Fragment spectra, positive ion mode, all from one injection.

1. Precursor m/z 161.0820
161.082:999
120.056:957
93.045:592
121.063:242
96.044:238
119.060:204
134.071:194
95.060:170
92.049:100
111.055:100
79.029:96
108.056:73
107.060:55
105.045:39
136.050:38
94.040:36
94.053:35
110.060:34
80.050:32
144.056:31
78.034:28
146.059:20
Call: Composition C8H9N4+; not identified further. (p = 1.00). Observed at 0.3 min.

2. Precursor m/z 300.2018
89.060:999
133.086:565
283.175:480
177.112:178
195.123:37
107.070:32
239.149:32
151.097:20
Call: Fragment formulas: 283.175 C12H27O7+, 133.086 C6H13O3+, 89.060 C4H9O2+. Hexaethylene glycol, OCCOCCOCCOCCOCCOCCO; C12H26O7, [M+NH4]+. No standard was run. (p = 0.95). Observed at 2.9 min.
Possible structures for C12H26O7 [M+NH4]+ (probability): Hexaethylene glycol, OCCOCCOCCOCCOCCOCCO 95%; something else 5%

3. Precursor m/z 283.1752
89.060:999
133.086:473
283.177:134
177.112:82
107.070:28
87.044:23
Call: [M+H]+ of Hexaethylene glycol (C12H26O7); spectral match. OCCOCCOCCOCCOCCOCCO Co-elutes with scan 2, which gives this ion as a fragment: possibly formed in the source. Observed at 2.9 min.

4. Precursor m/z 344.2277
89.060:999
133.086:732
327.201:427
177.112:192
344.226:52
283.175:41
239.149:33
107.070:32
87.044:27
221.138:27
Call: heptaethylene glycol, OCCOCCOCCOCCOCCOCCOCCO; C14H30O8, [M+NH4]+. No standard was run. (p = 0.96). Observed at 3.3 min.
Possible structures for C14H30O8 [M+NH4]+ (probability): heptaethylene glycol, OCCOCCOCCOCCOCCOCCOCCO 96%; something else 4%

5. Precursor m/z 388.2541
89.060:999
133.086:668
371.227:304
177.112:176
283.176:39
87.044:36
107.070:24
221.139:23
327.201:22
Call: Octaethylene glycol, OCCOCCOCCOCCOCCOCCOCCOCCO; C16H34O9, [M+NH4]+. No standard was run. Likely class: Organooxygen compounds. (p = 0.91). Observed at 3.6 min.
Possible structures for C16H34O9 [M+NH4]+ (probability): Octaethylene glycol, OCCOCCOCCOCCOCCOCCOCCOCCO 91%; something else 9%

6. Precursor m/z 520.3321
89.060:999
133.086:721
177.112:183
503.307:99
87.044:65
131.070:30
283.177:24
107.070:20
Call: undecaethylene glycol, C22H46O12, [M+NH4]+, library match (level 2). SMILES OCCOCCOCCOCCOCCOCCOCCOCCOCCOCCOCCO. Observed at 4.3 min.

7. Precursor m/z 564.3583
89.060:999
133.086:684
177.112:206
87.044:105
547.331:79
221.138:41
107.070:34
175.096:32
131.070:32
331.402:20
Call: [M+NH4]+ of dodecaethylene glycol (C24H50O13); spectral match. O(CCOCCOCCOCCO)CCOCCOCCOCCOCCOCCOCCOCCO. Observed at 4.5 min.

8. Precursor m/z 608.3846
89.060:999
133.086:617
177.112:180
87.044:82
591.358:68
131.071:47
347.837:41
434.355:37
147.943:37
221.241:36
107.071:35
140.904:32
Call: HO-PEG13-OH, OCCOCCOCCOCCOCCOCCOCCOCCOCCOCCOCCOCCOCCO; C26H54O14, [M+NH4]+. No standard was run. (p = 0.96). Observed at 4.6 min.
Possible structures for C26H54O14 [M+NH4]+ (probability): HO-PEG13-OH, OCCOCCOCCOCCOCCOCCOCCOCCOCCOCCOCCOCCOCCO 96%; something else 4%

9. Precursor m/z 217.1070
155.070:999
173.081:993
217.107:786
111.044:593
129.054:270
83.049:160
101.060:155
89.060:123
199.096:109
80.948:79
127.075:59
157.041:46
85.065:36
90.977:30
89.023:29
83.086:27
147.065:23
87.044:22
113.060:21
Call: Composition C10H17O5+; not identified further. (p = 0.99). Observed at 4.7 min.

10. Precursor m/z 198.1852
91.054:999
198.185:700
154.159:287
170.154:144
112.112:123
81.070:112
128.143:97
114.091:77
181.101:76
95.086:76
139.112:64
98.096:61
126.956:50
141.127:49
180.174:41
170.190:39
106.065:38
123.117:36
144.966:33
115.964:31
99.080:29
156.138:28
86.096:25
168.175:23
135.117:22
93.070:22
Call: Ion C12H24NO+, likely [M+H]+ of C12H23NO; structure open. (p = 0.79). Observed at 4.8 min.

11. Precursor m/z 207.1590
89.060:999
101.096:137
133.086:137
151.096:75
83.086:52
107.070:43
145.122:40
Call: Composition C10H23O4+; not identified further. (p = 1.00). Observed at 5.3 min.

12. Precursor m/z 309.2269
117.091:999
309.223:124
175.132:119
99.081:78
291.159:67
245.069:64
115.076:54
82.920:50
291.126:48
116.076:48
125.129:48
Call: Main product ions: 175.132 C9H19O3+, 117.091 C6H13O2+, 99.081 C6H11O+. Ion C15H33O6+, likely [M+H]+ of C15H32O6; structure open. Likely class: Organooxygen compounds. (p = 0.97). Observed at 5.5 min.
Possible structures for C15H32O6 [M+H]+ (probability): PPG (5), CC(O)COC(C)COC(C)COC(C)COC(C)CO 20%; OCCCOCCCOCCCOCCCOCCCO 10%; CC(O)COCC(C)OC(C)COCC(C)OC(C)CO 8%; CC(O)COC(C)COCC(C)OCC(C)OCC(C)O 5%; CC(O)COCC(C)OCC(C)OCC(C)OCC(C)O (in silico) 3%; something else 54%

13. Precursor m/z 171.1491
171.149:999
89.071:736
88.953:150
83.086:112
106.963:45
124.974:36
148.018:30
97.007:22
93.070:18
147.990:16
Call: Ion C9H19N2O+, likely [M+H]+ of C9H18N2O; structure open. (p = 0.93). Observed at 5.6 min.
Possible structures for C9H18N2O [M+H]+ (probability): 2-amino-N-cyclohexylpropanamide, CC(N)C(=O)NC1CCCCC1 8%; 2-(methylamino)-N-(1-methylcyclopentyl)acetamide, CNCC(=O)NC1(C)CCCC1 4%; 1-Cyclohexyl-3-ethylurea, CCNC(=O)NC1CCCCC1 4%; something else 84%

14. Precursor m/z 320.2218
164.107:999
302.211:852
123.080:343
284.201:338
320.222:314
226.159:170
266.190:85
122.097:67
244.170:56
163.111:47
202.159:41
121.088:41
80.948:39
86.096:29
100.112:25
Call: Composition C19H30NO3+; not identified further. (p = 1.00). Observed at 5.7 min.

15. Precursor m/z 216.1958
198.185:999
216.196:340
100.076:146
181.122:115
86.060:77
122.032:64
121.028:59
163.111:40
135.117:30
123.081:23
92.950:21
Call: Ion C12H26NO2+, likely [M+H]+ of C12H25NO2; structure open. (p = 0.94). Observed at 5.8 min.

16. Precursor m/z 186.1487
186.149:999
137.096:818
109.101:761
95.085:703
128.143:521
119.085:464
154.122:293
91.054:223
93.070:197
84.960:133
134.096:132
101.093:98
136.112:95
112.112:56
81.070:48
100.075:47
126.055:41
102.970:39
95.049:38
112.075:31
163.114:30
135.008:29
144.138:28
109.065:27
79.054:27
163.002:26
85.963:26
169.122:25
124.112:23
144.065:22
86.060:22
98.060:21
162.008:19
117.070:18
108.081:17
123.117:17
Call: Fragment formulas: 137.096 C9H13O+, 128.143 C8H18N+, 109.101 C8H13+, 95.085 C7H11+. Composition C10H20NO2+; not identified further. (p = 1.00). Observed at 5.8 min.

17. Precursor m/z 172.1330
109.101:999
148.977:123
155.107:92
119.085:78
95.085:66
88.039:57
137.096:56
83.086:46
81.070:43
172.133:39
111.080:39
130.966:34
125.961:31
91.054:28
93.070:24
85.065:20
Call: Ion C9H18NO2+, likely [M+NH4]+ of C9H14O2; structure open. (p = 0.82). Observed at 5.8 min.

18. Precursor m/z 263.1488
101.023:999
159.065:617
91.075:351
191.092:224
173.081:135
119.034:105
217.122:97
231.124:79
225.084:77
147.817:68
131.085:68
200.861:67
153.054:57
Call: Ion C12H23O6+, likely [M+H]+ of C12H22O6; structure open. (p = 0.98). Observed at 6.7 min.
Possible structures for C12H22O6 [M+H]+ (probability): bis(2-methoxypropyl) butanedioate, COC(C)COC(=O)CCC(=O)OCC(C)OC 9%; bis(3-methoxypropyl) butanedioate, COCCCOC(=O)CCC(=O)OCCCOC (in silico) 6%; bis(1-methoxypropan-2-yl) butanedioate, COCC(C)OC(=O)CCC(=O)OC(C)COC (in silico) 3%; something else 82%

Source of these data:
Source given for the study: environmental samples
Mass spectrometer: Q Exactive
Method: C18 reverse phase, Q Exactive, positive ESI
Extract: solid phase extraction (PPL), methanol
Material: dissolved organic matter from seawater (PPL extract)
Study: Lab ETNP 2017 and 2018
Tags: DOM, marine metabolomes
